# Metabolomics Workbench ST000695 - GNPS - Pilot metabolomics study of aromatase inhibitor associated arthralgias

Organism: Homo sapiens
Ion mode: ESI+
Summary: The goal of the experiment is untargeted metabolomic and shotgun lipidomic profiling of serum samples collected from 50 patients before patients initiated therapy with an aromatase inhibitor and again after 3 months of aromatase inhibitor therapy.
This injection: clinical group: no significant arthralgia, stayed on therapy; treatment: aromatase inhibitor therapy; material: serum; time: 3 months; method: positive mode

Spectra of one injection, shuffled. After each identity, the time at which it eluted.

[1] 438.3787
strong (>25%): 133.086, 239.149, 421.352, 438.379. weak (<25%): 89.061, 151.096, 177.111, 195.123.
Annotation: Likely formula C23H48O6 ([M+NH4]+, ion C23H52NO6+). Likely class: Organooxygen compounds. Confidence 0.98. RT 132 s.
Chance of each structure for C23H48O6 [M+NH4]+: 0.20 2-[2-[2-[2-(2-tridecoxyethoxy)ethoxy]ethoxy]ethoxy]ethanol, CCCCCCCCCCCCCOCCOCCOCCOCCOCCO | 0.08 CCCCCCCCCCCC(C)OCCOCCOCCOCCOCCO (in silico) | 0.03 CC(C)CC(C)CCCC(C)CCOCCOCCOCCOCCOCCO | 0.69 other
Fragment ions: 438.379 = precursor | 421.352 = C23H49O6+ (loss of NH3) | 239.149 = C10H23O6+ (loss of C13H29N) | 195.123 = C8H19O5+

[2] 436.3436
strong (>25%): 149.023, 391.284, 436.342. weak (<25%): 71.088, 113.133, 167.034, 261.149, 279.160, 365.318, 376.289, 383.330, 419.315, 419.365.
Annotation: Likely formula C26H42O4 ([M+NH4]+, ion C26H46NO4+). Likely class: Benzene and substituted derivatives. Confidence 0.94. RT 247 s.
Fragment ions: 436.342 = precursor | 419.315 = C26H43O4+ (loss of NH3) | 391.284 = C24H39O4+ (loss of C2H7N) | 279.160 = C16H23O4+ (loss of C10H23N) | 167.034 = C8H7O4+ | 149.023 = C8H5O3+

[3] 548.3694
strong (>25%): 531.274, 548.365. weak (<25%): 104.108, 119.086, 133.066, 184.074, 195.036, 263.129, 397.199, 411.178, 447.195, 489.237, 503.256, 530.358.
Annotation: Lipid: LPC 20:2 (C28H54NO7P, [M+H]+). RT 124 s.
Fragment ions: 263.129 = C15H19O4+ | 184.074 = C5H15NO4P+ | 133.066 = C9H9O+ | 119.086 = C9H11+ | 104.108 = C5H14NO+

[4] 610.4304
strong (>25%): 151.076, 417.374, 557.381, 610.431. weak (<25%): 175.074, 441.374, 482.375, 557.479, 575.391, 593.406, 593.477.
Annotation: Likely formula C34H56O8 ([M+NH4]+, ion C34H60NO8+). Likely class: Prenol lipids. Confidence 1.00. RT 185 s.
Chance of each structure for C34H56O8 [M+NH4]+: 0.19 Cc1c(OC2OC(C(=O)O)C(O)C(O)C2O)cc2c(c1C)OC(C)(CCCC(C)CCCC(C)CCCC(C)C)CC2 (in silico) | 0.81 other
Fragment ions: 610.431 = precursor | 593.406 = C34H57O8+ (loss of NH3) | 557.381 = C34H53O6+ (loss of 2 H2O + NH3) | 482.375 = C32H50O3+• | 441.374 = C30H49O2+ (loss of C4H11NO6) | 417.374 = C28H49O2+ (loss of C6H11NO6) | 151.076 = C9H11O2+

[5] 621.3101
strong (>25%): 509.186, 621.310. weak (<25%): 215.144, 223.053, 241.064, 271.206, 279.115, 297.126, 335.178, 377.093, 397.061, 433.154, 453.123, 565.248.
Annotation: Likely formula C33H50O7P2 ([M+H]+, ion C33H51O7P2+). Likely class: Benzene and substituted derivatives. Confidence 0.94. RT 296 s.
Chance of each structure for C33H50O7P2 [M+H]+: 0.30 CC(C)(C)c1ccc(OP2OCC3(CO2)COP(=O)(Oc2ccc(C(C)(C)C)cc2C(C)(C)C)OC3)c(C(C)(C)C)c1 | 0.04 CC(C)(C)c1ccc(OP2(=O)OCC3(CO2)COP(=O)(c2ccc(C(C)(C)C)cc2C(C)(C)C)OC3)c(C(C)(C)C)c1 (in silico) | 0.66 other
Fragment ions: 621.310 = precursor | 565.248 = C29H43O7P2+ (loss of C4H8) | 509.186 = C25H35O7P2+ (loss of C8H16) | 453.123 = C21H27O7P2+ (loss of C12H24) | 433.154 = C19H31O7P2+ (loss of C14H20) | 397.061 = C17H19O7P2+ | 279.115 = C15H20O3P+ | 271.206 = C19H27O+ | 223.053 = C11H12O3P+ | 215.144 = C15H19O+

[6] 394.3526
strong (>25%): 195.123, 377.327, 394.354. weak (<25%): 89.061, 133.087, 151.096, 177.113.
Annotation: Likely formula C21H44O5 ([M+NH4]+, ion C21H48NO5+). Confidence 0.95. RT 135 s.
Chance of each structure for C21H44O5 [M+NH4]+: 0.26 2-[2-[2-(2-tridecoxyethoxy)ethoxy]ethoxy]ethanol, CCCCCCCCCCCCCOCCOCCOCCOCCO | 0.03 2-[2-[2-[2-(11-methyldodecoxy)ethoxy]ethoxy]ethoxy]ethanol, CC(C)CCCCCCCCCCOCCOCCOCCOCCO | 0.71 other
Fragment ions: 394.354 = precursor | 377.327 = C21H45O5+ (loss of NH3) | 195.123 = C8H19O5+ (loss of C13H29N)

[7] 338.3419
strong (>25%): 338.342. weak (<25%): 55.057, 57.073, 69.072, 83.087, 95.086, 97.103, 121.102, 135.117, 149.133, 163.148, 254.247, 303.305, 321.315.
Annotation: The ion is C22H44NO+. Likely class: Fatty Acyls. Confidence 1.00. RT 278 s.
Fragment ions: 338.342 = precursor | 321.315 = C22H41O+ (loss of NH3) | 303.305 = C22H39+ (loss of H2O + NH3) | 254.247 = C16H32NO+ (loss of C6H12) | 163.148 = C12H19+ (loss of C10H25NO) | 149.133 = C11H17+ (loss of C11H27NO) | 135.117 = C10H15+ | 121.102 = C9H13+ | 97.103 = C7H13+ | 95.086 = C7H11+

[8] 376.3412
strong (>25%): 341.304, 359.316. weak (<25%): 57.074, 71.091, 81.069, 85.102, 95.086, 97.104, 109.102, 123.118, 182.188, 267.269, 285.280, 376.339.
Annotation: Likely formula C21H42O4 ([M+NH4]+, ion C21H46NO4+). Likely class: Glycerolipids. Confidence 1.00. RT 227 s.
Fragment ions: 376.339 = precursor | 359.316 = C21H43O4+ (loss of NH3) | 341.304 = C21H41O3+ (loss of H2O + NH3) | 285.280 = C18H37O2+ (loss of C3H9NO2) | 267.269 = C18H35O+ (loss of C3H11NO3) | 95.086 = C7H11+

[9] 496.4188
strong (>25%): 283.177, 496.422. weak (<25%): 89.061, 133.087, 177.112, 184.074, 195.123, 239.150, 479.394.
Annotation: Likely formula C26H54O7 ([M+NH4]+, ion C26H58NO7+). Confidence 0.99. RT 157 s.
Chance of each structure for C26H54O7 [M+NH4]+: 0.30 3,6,9,12,15,18-Hexaoxadotriacontan-1-ol, CCCCCCCCCCCCCCOCCOCCOCCOCCOCCOCCO | 0.07 CCCCCCCCCCCCC(C)OCCOCCOCCOCCOCCOCCO (in silico) | 0.63 other
Fragment ions: 496.422 = precursor | 479.394 = C26H55O7+ (loss of NH3) | 283.177 = C12H27O7+

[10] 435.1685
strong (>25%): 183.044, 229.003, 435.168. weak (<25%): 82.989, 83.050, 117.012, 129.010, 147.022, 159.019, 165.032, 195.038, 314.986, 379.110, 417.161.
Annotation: Likely formula C19H32O7P2 ([M+H]+, ion C19H33O7P2+). Likely class: Benzene and substituted derivatives. Confidence 0.94. RT 120 s.
Chance of each structure for C19H32O7P2 [M+H]+: 0.20 CC(C)(C)c1ccc(OP2OCC(CO)(COP(O)O)CO2)c(C(C)(C)C)c1 (in silico) | 0.80 other
Fragment ions: 435.168 = precursor | 417.161 = C19H31O6P2+ (loss of H2O) | 379.110 = C15H25O7P2+ (loss of C4H8) | 229.003 = C5H11O6P2+ | 183.044 = C12H7O2+ | 165.032 = C5H10O4P+ | 82.989 = H4O3P+

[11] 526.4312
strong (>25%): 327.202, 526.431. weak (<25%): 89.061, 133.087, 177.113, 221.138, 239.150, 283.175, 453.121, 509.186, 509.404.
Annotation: Likely formula C27H56O8 ([M+NH4]+, ion C27H60NO8+). Likely class: Organooxygen compounds. Confidence 0.92. RT 126 s.
Fragment ions: 526.431 = precursor | 509.404 = C27H57O8+ (loss of NH3) | 327.202 = C14H31O8+ (loss of C13H29N) | 283.175 = C12H27O7+

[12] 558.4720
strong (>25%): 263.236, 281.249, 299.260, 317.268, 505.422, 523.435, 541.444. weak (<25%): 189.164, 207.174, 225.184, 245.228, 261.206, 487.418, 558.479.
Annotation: Best ion formula, uncertain: C32H64NO6+. Confidence 0.89. RT 118 s.
Fragment ions: 558.479 = precursor | 541.444 = C32H61O6+ (loss of NH3) | 523.435 = C32H59O5+ (loss of H2O + NH3) | 487.418 = C32H55O3+ (loss of H9NO3) | 317.268 = C18H37O4+ | 299.260 = C18H35O3+ | 281.249 = C18H33O2+ | 263.236 = C18H31O+ | 261.206 = C14H29O4+ | 245.228 = C18H29+ | 207.174 = C14H23O+ | 189.164 = C14H21+

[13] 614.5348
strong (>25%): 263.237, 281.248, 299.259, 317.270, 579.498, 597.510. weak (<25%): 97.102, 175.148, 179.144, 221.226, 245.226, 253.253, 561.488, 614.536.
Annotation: Likely formula C36H68O6 ([M+NH4]+, ion C36H72NO6+). Confidence 0.91. RT 168 s.
Fragment ions: 614.536 = precursor | 597.510 = C36H69O6+ (loss of NH3) | 579.498 = C36H67O5+ (loss of H2O + NH3) | 561.488 = C36H65O4+ (loss of 2 H2O + NH3) | 317.270 = C18H37O4+ | 299.259 = C18H35O3+ | 281.248 = C18H33O2+ | 263.237 = C18H31O+ | 245.226 = C18H29+

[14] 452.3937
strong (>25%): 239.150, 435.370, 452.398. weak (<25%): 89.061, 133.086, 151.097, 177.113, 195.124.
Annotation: Likely formula C24H50O6 ([M+NH4]+, ion C24H54NO6+). Likely class: Organooxygen compounds. Confidence 0.98. RT 157 s.
Chance of each structure for C24H50O6 [M+NH4]+: 0.43 CCCCCCCCCCCCCCOCCOCCOCCOCCOCCO | 0.05 CCCCCCCCCCCCC(C)OCCOCCOCCOCCOCCO (in silico) | 0.52 other
Fragment ions: 452.398 = precursor | 435.370 = C24H51O6+ (loss of NH3) | 239.150 = C10H23O6+

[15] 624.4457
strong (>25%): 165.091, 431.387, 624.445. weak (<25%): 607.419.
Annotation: Likely formula C35H58O8 ([M+NH4]+, ion C35H62NO8+). Likely class: Prenol lipids. Confidence 1.00. RT 193 s.
Chance of each structure for C35H58O8 [M+NH4]+: 0.23 Cc1c(C)c2c(c(C)c1OC1OC(C(=O)O)C(O)C(O)C1O)CCC(C)(CCCC(C)CCCC(C)CCCC(C)C)O2 (in silico) | 0.77 other
Fragment ions: 624.445 = precursor | 607.419 = C35H59O8+ (loss of NH3) | 431.387 = C29H51O2+ (loss of C6H11NO6) | 165.091 = C10H13O2+

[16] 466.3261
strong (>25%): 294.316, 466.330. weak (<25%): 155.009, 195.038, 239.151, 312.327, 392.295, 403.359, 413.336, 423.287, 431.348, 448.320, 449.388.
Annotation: Likely formula C23H48NO6P ([M+H]+, ion C23H49NO6P+). Likely class: Glycerophospholipids. Confidence 0.97. RT 178 s.
Fragment ions: 466.330 = precursor | 448.320 = C23H47NO5P+ (loss of H2O) | 392.295 = C20H43NO4P+ (loss of C3H6O2) | 312.327 = C20H42NO+ (loss of C3H7O5P) | 294.316 = C20H40N+ (loss of C3H9O6P)

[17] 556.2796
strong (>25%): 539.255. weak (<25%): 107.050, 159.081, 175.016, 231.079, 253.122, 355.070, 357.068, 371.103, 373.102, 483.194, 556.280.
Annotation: Best formula C29H44NO6P as [M+Na]+; not identified further. RT 181 s.
Fragment ions: 556.280 = precursor | 539.255 = C29H41NaO6P+ (loss of NH3) | 483.194 = C25H33NaO6P+ (loss of C4H11N) | 159.081 = C11H11O+

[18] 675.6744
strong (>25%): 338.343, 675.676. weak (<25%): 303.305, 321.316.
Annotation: The ion is C44H87N2O2+. Likely class: Fatty Acyls. Confidence 0.98. RT 275 s.
Fragment ions: 675.676 = precursor | 338.343 = C22H44NO+ | 321.316 = C22H41O+ | 303.305 = C22H39+

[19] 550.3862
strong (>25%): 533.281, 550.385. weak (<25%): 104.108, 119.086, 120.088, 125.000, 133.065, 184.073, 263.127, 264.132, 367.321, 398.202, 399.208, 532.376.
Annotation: Lipid: LPC 20:1 (C28H56NO7P, [M+H]+). RT 158 s.
Fragment ions: 550.385 = precursor | 532.376 = C28H55NO6P+ (loss of H2O) | 184.073 = C5H15NO4P+ | 119.086 = C9H11+ | 104.108 = C5H14NO+

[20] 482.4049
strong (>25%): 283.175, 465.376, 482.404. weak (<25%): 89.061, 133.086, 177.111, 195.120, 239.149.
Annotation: Likely formula C25H52O7 ([M+NH4]+, ion C25H56NO7+). Likely class: Organooxygen compounds. Confidence 0.94. RT 133 s.
Chance of each structure for C25H52O7 [M+NH4]+: 0.22 CCCCCCCCCCCCCOCCOCCOCCOCCOCCOCCO | 0.10 CCCCCCCCCCCC(C)OCCOCCOCCOCCOCCOCCO (in silico) | 0.68 other
Fragment ions: 482.404 = precursor | 283.175 = C12H27O7+ (loss of C13H29N)

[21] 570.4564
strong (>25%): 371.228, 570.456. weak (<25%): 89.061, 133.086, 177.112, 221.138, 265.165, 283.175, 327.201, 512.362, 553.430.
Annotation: Likely formula C29H60O9 ([M+NH4]+, ion C29H64NO9+). Likely class: Organooxygen compounds. Confidence 0.96. RT 121 s.
Chance of each structure for C29H60O9 [M+NH4]+: 0.23 CCCCCCCCCCCC(C)OCCOCCOCCOCCOCCOCCOCCOCCO | 0.06 CCCCCCCCCCCCCOCCOCCOCCOCCOCCOCCOCCOCCO | 0.03 CCCCCCC(CCCCCC)OCCOCCOCCOCCOCCOCCOCCOCCO (in silico) | 0.68 other
Fragment ions: 570.456 = precursor | 553.430 = C29H61O9+ (loss of NH3) | 371.228 = C16H35O9+ (loss of C13H29N) | 327.201 = C14H31O8+ | 177.112 = C8H17O4+ | 133.086 = C6H13O3+

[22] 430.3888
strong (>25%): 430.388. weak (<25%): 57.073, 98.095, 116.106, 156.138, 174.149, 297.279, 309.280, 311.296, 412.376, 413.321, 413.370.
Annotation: Likely formula C25H51NO4 ([M+H]+, ion C25H52NO4+). Likely class: Fatty Acyls. Confidence 0.97. RT 249 s.
Chance of each structure for C25H51NO4 [M+H]+: 0.17 CCCCCCCCCCCCCCCC(=O)OC(C)CN(CC(C)O)CC(C)O (in silico) | 0.83 other
Fragment ions: 430.388 = precursor | 311.296 = C20H39O2+ (loss of C5H13NO2) | 297.279 = C19H37O2+ (loss of C6H15NO2) | 174.149 = C9H20NO2+ | 156.138 = C9H18NO+

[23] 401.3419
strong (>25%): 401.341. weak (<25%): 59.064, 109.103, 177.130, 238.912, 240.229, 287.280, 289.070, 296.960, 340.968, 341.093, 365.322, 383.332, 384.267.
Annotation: Likely formula C27H44O2 ([M+H]+, ion C27H45O2+). Likely class: Steroids and steroid derivatives. Confidence 0.90. RT 233 s.
Chance of each structure for C27H44O2 [M+H]+: 0.27 alfacalcidol, C=C1C(=CC=C2CCCC3(C)C2CCC3C(C)CCCC(C)C)CC(O)CC1O | 0.07 cholesta-5,7-dien-3beta,25-diol, CC(CCCC(C)(C)O)C1CCC2C3=CC=C4CC(O)CCC4(C)C3CCC21C | 0.06 3beta-hydroxy-5-cholesten-26-al, CC(C=O)CCCC(C)C1CCC2C3CC=C4CC(O)CCC4(C)C3CCC12C | 0.04 7-alpha-hydroxy-4-cholesten-3-one, CC(C)CCCC(C)C1CCC2C3C(O)CC4=CC(=O)CCC4(C)C3CCC12C | 0.56 other
Fragment ions: 401.341 = precursor | 383.332 = C27H43O+ (loss of H2O) | 365.322 = C27H41+ (loss of 2 H2O)

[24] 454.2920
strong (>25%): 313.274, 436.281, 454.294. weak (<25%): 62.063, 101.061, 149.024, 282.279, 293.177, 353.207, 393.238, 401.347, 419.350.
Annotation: Level 3: LPE 16:0 | C21H44NO7P | [M+H]+. Branching and the place of the chain on the backbone are not determined. RT 108 s.
Fragment ions: 454.294 = precursor | 436.281 = C21H43NO6P+ (loss of H2O) | 313.274 = C19H37O3+ (loss of C2H8NO4P) | 282.279 = C18H36NO+ (loss of C3H9O6P) | 149.024 = C8H5O3+

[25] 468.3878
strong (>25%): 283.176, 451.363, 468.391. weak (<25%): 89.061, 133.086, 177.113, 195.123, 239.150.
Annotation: Likely formula C24H50O7 ([M+NH4]+, ion C24H54NO7+). Confidence 0.98. RT 104 s.
Chance of each structure for C24H50O7 [M+NH4]+: 0.45 Hexaethylene glycol monododecyl ether, CCCCCCCCCCCCOCCOCCOCCOCCOCCOCCO | 0.04 CCCCCCCCCCC(C)OCCOCCOCCOCCOCCOCCO (in silico) | 0.03 CCCCCCCC(CCCC)OCCOCCOCCOCCOCCOCCO | 0.48 other
Fragment ions: 468.391 = precursor | 451.363 = C24H51O7+ (loss of NH3) | 283.176 = C12H27O7+ (loss of C12H27N)

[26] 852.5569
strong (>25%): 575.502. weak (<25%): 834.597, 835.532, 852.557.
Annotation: Likely formula C43H79O13P ([M+NH4]+, ion C43H83NO13P+). Likely class: Glycerophospholipids. Confidence 0.97. RT 318 s.
Fragment ions: 852.557 = precursor | 835.532 = C43H80O13P+ (loss of NH3) | 575.502 = C37H67O4+

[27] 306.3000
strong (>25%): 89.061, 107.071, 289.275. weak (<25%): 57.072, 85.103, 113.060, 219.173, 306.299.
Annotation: Likely formula C17H36O3 ([M+NH4]+, ion C17H40NO3+). Confidence 0.95. RT 146 s.
Chance of each structure for C17H36O3 [M+NH4]+: 0.44 2-(2-tridecoxyethoxy)ethanol, CCCCCCCCCCCCCOCCOCCO | 0.03 2-[2-(11-methyldodecoxy)ethoxy]ethanol, CC(C)CCCCCCCCCCOCCOCCO | 0.53 other
Fragment ions: 306.299 = precursor | 289.275 = C17H37O3+ (loss of NH3) | 107.071 = C4H11O3+ (loss of C13H29N)

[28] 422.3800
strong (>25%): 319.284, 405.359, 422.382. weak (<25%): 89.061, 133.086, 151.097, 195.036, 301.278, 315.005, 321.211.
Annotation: Likely formula C23H48O5 ([M+NH4]+, ion C23H52NO5+). Likely class: Organooxygen compounds. Confidence 0.97. RT 176 s.
Fragment ions: 422.382 = precursor | 405.359 = C23H49O5+ (loss of NH3) | 319.284 = C18H39O4+ (loss of C5H13NO) | 151.097 = C6H15O4+

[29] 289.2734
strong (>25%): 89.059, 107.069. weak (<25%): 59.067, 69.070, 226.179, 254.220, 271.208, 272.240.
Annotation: Likely formula C17H36O3 ([M+H]+, ion C17H37O3+). Confidence 0.97. RT 145 s.
Chance of each structure for C17H36O3 [M+H]+: 0.41 2-(2-tridecoxyethoxy)ethanol, CCCCCCCCCCCCCOCCOCCO | 0.05 2-[2-(11-methyldodecoxy)ethoxy]ethanol, CC(C)CCCCCCCCCCOCCOCCO | 0.54 other
Fragment ions: 107.069 = C4H11O3+ (loss of C13H26) | 69.070 = C5H9+

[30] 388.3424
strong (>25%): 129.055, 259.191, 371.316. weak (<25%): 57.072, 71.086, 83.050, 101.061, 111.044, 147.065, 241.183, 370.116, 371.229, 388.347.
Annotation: The ion is C22H46NO4+. Confidence 1.00. RT 258 s.
Fragment ions: 388.347 = precursor | 371.316 = C22H43O4+ (loss of NH3) | 259.191 = C14H27O4+ (loss of C8H19N) | 147.065 = C6H11O4+ | 129.055 = C6H9O3+ | 111.044 = C6H7O2+ | 101.061 = C5H9O2+
